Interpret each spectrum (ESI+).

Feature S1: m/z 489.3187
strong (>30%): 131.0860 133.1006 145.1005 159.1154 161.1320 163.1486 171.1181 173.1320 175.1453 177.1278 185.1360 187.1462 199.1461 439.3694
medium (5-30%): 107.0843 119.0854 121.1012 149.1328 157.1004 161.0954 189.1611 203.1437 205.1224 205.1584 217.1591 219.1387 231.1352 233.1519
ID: Ion formula C29H45O6+; adduct and structure open. Confidence 1.00. Observed at 342 s.
Peak formulas, by exact mass: 233.1519 C15H21O2+; 219.1387 C14H19O2+; 217.1591 C15H21O+; 205.1584 C14H21O+; 205.1224 C13H17O2+; 203.1437 C14H19O+; 177.1278 C12H17O+; 173.1320 C13H17+; 163.1486 C12H19+; 161.1320 C12H17+; 161.0954 C11H13O+; 157.1004 C12H13+; 149.1328 C11H17+; 145.1005 C11H13+; 133.1006 C10H13+; 131.0860 C10H11+; 121.1012 C9H13+; 119.0854 C9H11+; 107.0843 C8H11+
Structure candidates for C29H44O6 [M+H]+, most likely first: CC1(C)CCC2(C(=O)O)CCC3=C(CCC4C3(C)CCC3C4(C)CC(O)C(O)C3(C)C(=O)O)C2C1 0.15; something else 0.85

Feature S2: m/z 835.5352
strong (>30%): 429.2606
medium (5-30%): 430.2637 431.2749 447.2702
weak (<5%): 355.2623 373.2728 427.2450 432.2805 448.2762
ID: Ion formula C48H76NaO10+; adduct and structure open. Likely class: Steroids and steroid derivatives. Confidence 0.97. Observed at 379 s.

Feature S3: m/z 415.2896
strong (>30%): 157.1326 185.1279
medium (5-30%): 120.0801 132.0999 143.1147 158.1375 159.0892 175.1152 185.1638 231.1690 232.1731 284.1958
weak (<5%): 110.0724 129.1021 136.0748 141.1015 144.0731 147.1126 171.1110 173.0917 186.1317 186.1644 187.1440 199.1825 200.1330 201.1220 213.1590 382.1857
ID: Ion C20H39N4O5+, likely [M+H]+ of C20H38N4O5; structure open. Likely class: Polypeptides. Confidence 0.95. Observed at 249 s.
Peak formulas, by exact mass: 284.1958 C14H26N3O3+; 231.1690 C11H23N2O3+; 213.1590 C11H21N2O2+; 185.1638 C10H21N2O+; 185.1279 C9H17N2O2+; 157.1326 C8H17N2O+; 141.1015 C7H13N2O+; 136.0748 C8H10NO+; 120.0801 C8H10N+

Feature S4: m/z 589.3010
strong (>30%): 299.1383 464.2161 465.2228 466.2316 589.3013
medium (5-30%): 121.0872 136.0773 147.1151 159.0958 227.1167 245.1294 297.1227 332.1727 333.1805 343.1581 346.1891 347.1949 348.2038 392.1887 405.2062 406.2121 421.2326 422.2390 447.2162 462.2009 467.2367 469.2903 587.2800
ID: Ion C33H41N4O6+, likely [M+H]+ of C33H40N4O6; structure open. Likely class: Tetrapyrroles and derivatives. Confidence 0.93. Observed at 353 s.
Peak formulas, by exact mass: 589.3013 precursor; 466.2316 C26H32N3O5+; 465.2228 C26H31N3O5+•; 464.2161 C26H30N3O5+; 462.2009 C26H28N3O5+; 447.2162 C28H31O5+; 421.2326 C22H33N2O6+; 406.2121 C24H28N3O3+; 405.2062 C26H29O4+; 392.1887 C27H24N2O+•; 348.2038 C19H28N2O4+•; 347.1949 C19H27N2O4+; 343.1581 C23H21NO2+•; 333.1805 C18H25N2O4+; 299.1383 C17H19N2O3+; 297.1227 C17H17N2O3+; 245.1294 C14H17N2O2+; 227.1167 C14H15N2O+

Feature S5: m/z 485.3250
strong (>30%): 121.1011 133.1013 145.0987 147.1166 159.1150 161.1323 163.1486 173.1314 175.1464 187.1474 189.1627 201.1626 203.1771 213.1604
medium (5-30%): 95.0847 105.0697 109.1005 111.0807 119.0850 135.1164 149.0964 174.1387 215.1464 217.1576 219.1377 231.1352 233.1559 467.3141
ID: Ion formula C30H45O5+; adduct and structure open. Likely class: Prenol lipids. Confidence 1.00. Observed at 384 s.
Peak formulas, by exact mass: 467.3141 C30H43O4+; 219.1377 C14H19O2+; 217.1576 C15H21O+; 201.1626 C15H21+; 189.1627 C14H21+; 187.1474 C14H19+; 173.1314 C13H17+; 163.1486 C12H19+; 161.1323 C12H17+; 149.0964 C10H13O+; 147.1166 C11H15+; 135.1164 C10H15+; 133.1013 C10H13+; 121.1011 C9H13+; 119.0850 C9H11+; 111.0807 C7H11O+; 109.1005 C8H13+; 105.0697 C8H9+; 95.0847 C7H11+

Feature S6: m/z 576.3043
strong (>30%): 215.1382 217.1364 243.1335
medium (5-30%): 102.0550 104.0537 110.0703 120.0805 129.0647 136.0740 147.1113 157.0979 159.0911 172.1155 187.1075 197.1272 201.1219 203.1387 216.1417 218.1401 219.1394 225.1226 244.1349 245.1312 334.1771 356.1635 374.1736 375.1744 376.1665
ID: Ion C25H46N5O8S+, likely [M+H]+ of C25H45N5O8S; structure open. Likely class: Carboxylic acids and derivatives. Confidence 0.96. Observed at 232 s.
Peak formulas, by exact mass: 376.1665 C14H26N5O5S+; 374.1736 C16H28N3O5S+; 356.1635 C16H26N3O4S+; 243.1335 C11H19N2O4+; 225.1226 C11H17N2O3+; 217.1364 C10H21N2OS+; 215.1382 C10H19N2O3+; 203.1387 C9H19N2O3+; 197.1272 C10H17N2O2+; 187.1075 C8H15N2O3+; 172.1155 C9H18NS+; 159.0911 C10H11N2+; 157.0979 C7H13N2O2+; 120.0805 C8H10N+; 110.0703 C5H8N3+; 104.0537 C4H10NS+; 102.0550 C4H8NO2+

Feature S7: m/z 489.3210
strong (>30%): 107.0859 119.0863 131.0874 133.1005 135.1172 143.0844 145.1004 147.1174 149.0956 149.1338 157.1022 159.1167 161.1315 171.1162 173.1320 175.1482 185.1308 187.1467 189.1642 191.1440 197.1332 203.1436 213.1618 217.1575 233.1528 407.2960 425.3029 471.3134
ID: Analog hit: Bridgesigenin A | CC1(CO)CC2C3=CCC4C5(C)CCC(O)C(C)(C)C5CCC4(C)C3(C)C3CC2(CC1O)C(=O)O3 | [M+H]+ | delta +1.9793 | +O -CH2. 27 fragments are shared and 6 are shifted. Likely C29H44O6, observed as [M+H]+. Treat the relationship as a lead only. Observed at 369 s.
Peak formulas, by exact mass: 425.3029 C28H41O3+; 233.1528 C15H21O2+; 217.1575 C15H21O+; 203.1436 C14H19O+; 197.1332 C15H17+; 191.1440 C13H19O+; 189.1642 C14H21+; 187.1467 C14H19+; 175.1482 C13H19+; 173.1320 C13H17+; 171.1162 C13H15+; 161.1315 C12H17+; 159.1167 C12H15+; 157.1022 C12H13+; 149.0956 C10H13O+; 147.1174 C11H15+; 145.1004 C11H13+; 143.0844 C11H11+; 135.1172 C10H15+; 133.1005 C10H13+; 119.0863 C9H11+; 107.0859 C8H11+

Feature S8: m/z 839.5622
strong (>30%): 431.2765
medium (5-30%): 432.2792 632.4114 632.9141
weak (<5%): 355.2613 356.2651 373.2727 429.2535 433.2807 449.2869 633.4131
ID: Ion formula C48H80NaO10+; adduct and structure open. Likely class: Steroids and steroid derivatives. Confidence 1.00. Observed at 373 s.

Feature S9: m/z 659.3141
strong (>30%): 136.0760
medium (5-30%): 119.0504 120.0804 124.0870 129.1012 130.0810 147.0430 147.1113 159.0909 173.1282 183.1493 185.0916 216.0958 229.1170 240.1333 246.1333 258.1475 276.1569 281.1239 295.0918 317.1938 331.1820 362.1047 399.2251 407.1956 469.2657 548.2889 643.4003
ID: Not annotated. Observed at 271 s.

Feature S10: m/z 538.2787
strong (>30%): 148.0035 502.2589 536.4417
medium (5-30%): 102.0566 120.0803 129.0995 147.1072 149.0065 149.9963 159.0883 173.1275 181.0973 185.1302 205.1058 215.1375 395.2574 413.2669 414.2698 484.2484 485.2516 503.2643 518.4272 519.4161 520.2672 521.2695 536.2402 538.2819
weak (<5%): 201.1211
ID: Ion formula C26H45NNaO7S+; adduct and structure open. Likely class: Steroids and steroid derivatives. Confidence 0.97. Observed at 311 s.
Peak formulas, by exact mass: 538.2819 precursor; 520.2672 C26H43NNaO6S+; 485.2516 C23H42NaO7S+; 414.2698 C22H40NO4S+; 120.0803 C8H10N+

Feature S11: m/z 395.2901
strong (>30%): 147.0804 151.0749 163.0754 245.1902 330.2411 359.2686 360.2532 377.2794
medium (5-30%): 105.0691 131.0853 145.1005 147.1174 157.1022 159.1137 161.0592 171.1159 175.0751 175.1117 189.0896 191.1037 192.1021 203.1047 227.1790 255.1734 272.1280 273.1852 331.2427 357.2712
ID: Ion formula probably C22H39N2O4+. Confidence 0.52. Observed at 375 s.
Peak formulas, by exact mass: 377.2794 C22H37N2O3+; 360.2532 C22H34NO3+; 359.2686 C22H35N2O2+; 330.2411 C21H32NO2+; 245.1902 C17H25O+; 192.1021 C11H14NO2+; 191.1037 C7H15N2O4+; 189.0896 C12H13O2+; 175.1117 C12H15O+; 175.0751 C11H11O2+; 171.1159 C13H15+; 163.0754 C10H11O2+; 161.0592 C10H9O2+; 159.1137 C7H15N2O2+; 157.1022 C12H13+; 151.0749 C9H11O2+; 147.1174 C11H15+; 147.0804 C10H11O+; 145.1005 C11H13+; 131.0853 C10H11+; 105.0691 C8H9+

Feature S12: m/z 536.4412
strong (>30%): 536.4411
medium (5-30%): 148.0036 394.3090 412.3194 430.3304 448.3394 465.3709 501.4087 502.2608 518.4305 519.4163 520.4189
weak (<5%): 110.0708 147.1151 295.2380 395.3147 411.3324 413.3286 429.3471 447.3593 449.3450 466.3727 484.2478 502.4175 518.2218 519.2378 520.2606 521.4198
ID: Ion C31H58N3O4+, likely [M+H]+ of C31H57N3O4; structure open. Likely class: Steroids and steroid derivatives. Confidence 0.93. Observed at 304 s.
Peak formulas, by exact mass: 536.4411 precursor; 519.4163 C31H55N2O4+; 518.4305 C31H56N3O3+; 448.3394 C27H46NO4+; 447.3593 C27H47N2O3+; 412.3194 C22H42N3O4+; 394.3090 C22H40N3O3+; 295.2380 C17H31N2O2+; 110.0708 C5H8N3+
Structure candidates for C31H57N3O4 [M+H]+, most likely first: CC(CCC(=O)NCCCNCCCCN)C1CCC2C3C(O)C(O)C4CC(O)CCC4(C)C3CCC12C (in silico) 0.11; Spermidine-CA, CC(CCC(=O)NCCCNCCCCN)C1CCC2C3C(O)CC4CC(O)CCC4(C)C3CC(O)C12C (in silico) 0.03; something else 0.86

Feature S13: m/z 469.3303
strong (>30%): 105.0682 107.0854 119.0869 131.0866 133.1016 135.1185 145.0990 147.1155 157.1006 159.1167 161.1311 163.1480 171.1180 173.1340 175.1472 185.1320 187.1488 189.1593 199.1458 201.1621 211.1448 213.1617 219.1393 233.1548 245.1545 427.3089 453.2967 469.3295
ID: Ion formula C30H45O4+; adduct and structure open. Confidence 1.00. Observed at 367 s.
Peak formulas, by exact mass: 469.3295 precursor; 453.2967 C29H41O4+; 245.1545 C16H21O2+; 233.1548 C15H21O2+; 219.1393 C14H19O2+; 201.1621 C15H21+; 187.1488 C14H19+; 185.1320 C14H17+; 175.1472 C13H19+; 163.1480 C12H19+; 161.1311 C12H17+; 159.1167 C12H15+; 157.1006 C12H13+; 147.1155 C11H15+; 133.1016 C10H13+; 131.0866 C10H11+; 107.0854 C8H11+

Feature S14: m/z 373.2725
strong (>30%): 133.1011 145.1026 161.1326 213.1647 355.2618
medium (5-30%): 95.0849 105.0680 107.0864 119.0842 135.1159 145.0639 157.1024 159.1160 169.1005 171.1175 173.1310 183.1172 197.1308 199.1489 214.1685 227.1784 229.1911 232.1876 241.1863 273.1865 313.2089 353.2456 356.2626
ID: Ion formula C24H37O3+; adduct and structure open. Likely class: Steroids and steroid derivatives. Confidence 1.00. Observed at 333 s.
Peak formulas, by exact mass: 355.2618 C24H35O2+; 273.1865 C18H25O2+; 227.1784 C17H23+; 213.1647 C16H21+; 199.1489 C15H19+; 183.1172 C14H15+; 171.1175 C13H15+; 169.1005 C13H13+; 161.1326 C12H17+; 159.1160 C12H15+; 145.0639 C10H9O+; 135.1159 C10H15+; 133.1011 C10H13+; 107.0864 C8H11+; 95.0849 C7H11+

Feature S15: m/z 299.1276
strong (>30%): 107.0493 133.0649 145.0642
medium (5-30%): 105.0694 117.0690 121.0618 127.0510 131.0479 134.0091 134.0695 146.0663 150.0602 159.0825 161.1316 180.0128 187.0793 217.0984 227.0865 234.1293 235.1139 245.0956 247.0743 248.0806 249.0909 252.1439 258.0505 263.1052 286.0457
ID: Ion C18H19O4+, likely [M+H]+ of C18H18O4; structure open. Confidence 0.83. Observed at 348 s.
Peak formulas, by exact mass: 263.1052 C18H15O2+; 249.0909 C17H13O2+; 247.0743 C17H11O2+; 245.0956 C18H13O+; 227.0865 C18H11+; 145.0642 C10H9O+; 133.0649 C9H9O+; 131.0479 C9H7O+; 117.0690 C9H9+; 107.0493 C7H7O+; 105.0694 C8H9+
Structure candidates for C18H18O4 [M+H]+, most likely first: Enterolactone, O=C1OCC(Cc2cccc(O)c2)C1Cc1cccc(O)c1 0.28; 3,4-bis[(4-hydroxyphenyl)methyl]oxolan-2-one, O=C1OCC(Cc2ccc(O)cc2)C1Cc1ccc(O)cc1 0.06; something else 0.66

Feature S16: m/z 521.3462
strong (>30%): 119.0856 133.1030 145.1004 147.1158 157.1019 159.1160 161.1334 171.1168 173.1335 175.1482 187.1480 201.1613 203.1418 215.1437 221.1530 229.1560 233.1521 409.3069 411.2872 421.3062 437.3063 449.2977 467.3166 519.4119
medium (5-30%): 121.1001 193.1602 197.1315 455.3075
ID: Ion C30H49O7+, likely [M+H]+ of C30H48O7; structure open. Confidence 0.93. Observed at 351 s.
Peak formulas, by exact mass: 467.3166 C30H43O4+; 437.3063 C29H41O3+; 411.2872 C27H39O3+; 409.3069 C28H41O2+; 233.1521 C15H21O2+; 221.1530 C14H21O2+; 215.1437 C15H19O+; 203.1418 C14H19O+; 197.1315 C15H17+; 187.1480 C14H19+; 175.1482 C13H19+; 173.1335 C13H17+; 171.1168 C13H15+; 161.1334 C12H17+; 159.1160 C12H15+; 157.1019 C12H13+; 147.1158 C11H15+; 145.1004 C11H13+; 121.1001 C9H13+; 119.0856 C9H11+

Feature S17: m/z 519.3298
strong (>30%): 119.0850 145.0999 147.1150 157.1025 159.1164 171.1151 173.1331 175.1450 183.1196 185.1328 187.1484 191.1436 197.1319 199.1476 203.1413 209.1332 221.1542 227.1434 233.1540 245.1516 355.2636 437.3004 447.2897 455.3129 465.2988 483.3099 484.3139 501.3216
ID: Ion C30H47O7+, likely [M+H]+ of C30H46O7; structure open. Confidence 0.91. Observed at 359 s.
Peak formulas, by exact mass: 501.3216 C30H45O6+; 483.3099 C30H43O5+; 465.2988 C30H41O4+; 455.3129 C29H43O4+; 447.2897 C30H39O3+; 355.2636 C24H35O2+; 245.1516 C16H21O2+; 233.1540 C15H21O2+; 227.1434 C16H19O+; 221.1542 C14H21O2+; 209.1332 C16H17+; 203.1413 C14H19O+; 199.1476 C15H19+; 197.1319 C15H17+; 191.1436 C13H19O+; 187.1484 C14H19+; 185.1328 C14H17+; 173.1331 C13H17+; 159.1164 C12H15+; 145.0999 C11H13+; 119.0850 C9H11+

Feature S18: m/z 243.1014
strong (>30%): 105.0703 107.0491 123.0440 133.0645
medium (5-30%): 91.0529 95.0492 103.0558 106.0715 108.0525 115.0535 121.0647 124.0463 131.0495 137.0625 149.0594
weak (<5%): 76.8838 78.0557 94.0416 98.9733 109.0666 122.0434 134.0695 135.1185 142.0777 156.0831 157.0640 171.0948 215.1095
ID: Formula C15H14O3, ion [M+H]+. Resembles Equol (c12ccc(O)cc1OCC(c1ccc(O)cc1)C2) but not peak for peak; possibly an isomer. Compound class: Isoflavonoids. Observed at 337 s.
Peak formulas, by exact mass: 149.0594 C9H9O2+; 133.0645 C9H9O+; 131.0495 C9H7O+; 123.0440 C7H7O2+; 121.0647 C8H9O+; 115.0535 C9H7+; 107.0491 C7H7O+; 105.0703 C8H9+

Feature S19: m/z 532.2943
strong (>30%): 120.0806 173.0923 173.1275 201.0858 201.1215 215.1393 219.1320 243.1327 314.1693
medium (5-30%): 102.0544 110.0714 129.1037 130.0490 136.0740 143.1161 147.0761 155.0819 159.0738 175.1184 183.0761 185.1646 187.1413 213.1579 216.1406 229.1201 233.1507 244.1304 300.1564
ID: Ion C23H42N5O9+, likely [M+H]+ of C23H41N5O9; structure open. Likely class: Carboxylic acids and derivatives. Confidence 0.95. Observed at 204 s.
Peak formulas, by exact mass: 314.1693 C14H24N3O5+; 243.1327 C11H19N2O4+; 233.1507 C10H21N2O4+; 229.1201 C13H15N3O+•; 215.1393 C10H19N2O3+; 201.0858 C8H13N2O4+; 185.1646 C10H21N2O+; 183.0761 C8H11N2O3+; 175.1184 C6H15N4O2+; 173.1275 C8H17N2O2+; 173.0923 C7H13N2O3+; 155.0819 C7H11N2O2+; 147.0761 C5H11N2O3+; 130.0490 C5H8NO3+; 120.0806 C8H10N+; 110.0714 C5H8N3+; 102.0544 C4H8NO2+
Structure candidates for C23H41N5O9 [M+H]+, most likely first: CCC(C)C(N)C(=O)NC(CCC(=O)O)C(=O)NC(C)C(=O)NC(CO)C(=O)NC(CC(C)C)C(=O)O (in silico) 0.08; CCC(C)C(N)C(=O)NC(CCC(=O)O)C(=O)NC(C)C(=O)NC(CO)C(=O)NC(C(=O)O)C(C)CC (in silico) 0.04; something else 0.88

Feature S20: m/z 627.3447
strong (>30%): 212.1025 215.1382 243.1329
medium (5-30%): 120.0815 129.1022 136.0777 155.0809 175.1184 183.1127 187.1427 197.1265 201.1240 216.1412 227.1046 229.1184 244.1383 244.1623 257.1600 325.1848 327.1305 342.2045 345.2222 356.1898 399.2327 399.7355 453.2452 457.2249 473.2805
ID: Not annotated. Observed at 231 s.

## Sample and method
Organism or sample type: Mus musculus
Acquired on: maXis
Preparation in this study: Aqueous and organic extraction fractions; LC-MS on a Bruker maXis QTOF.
Sample metadata: extract: aqueous
Project: Mouse dataset
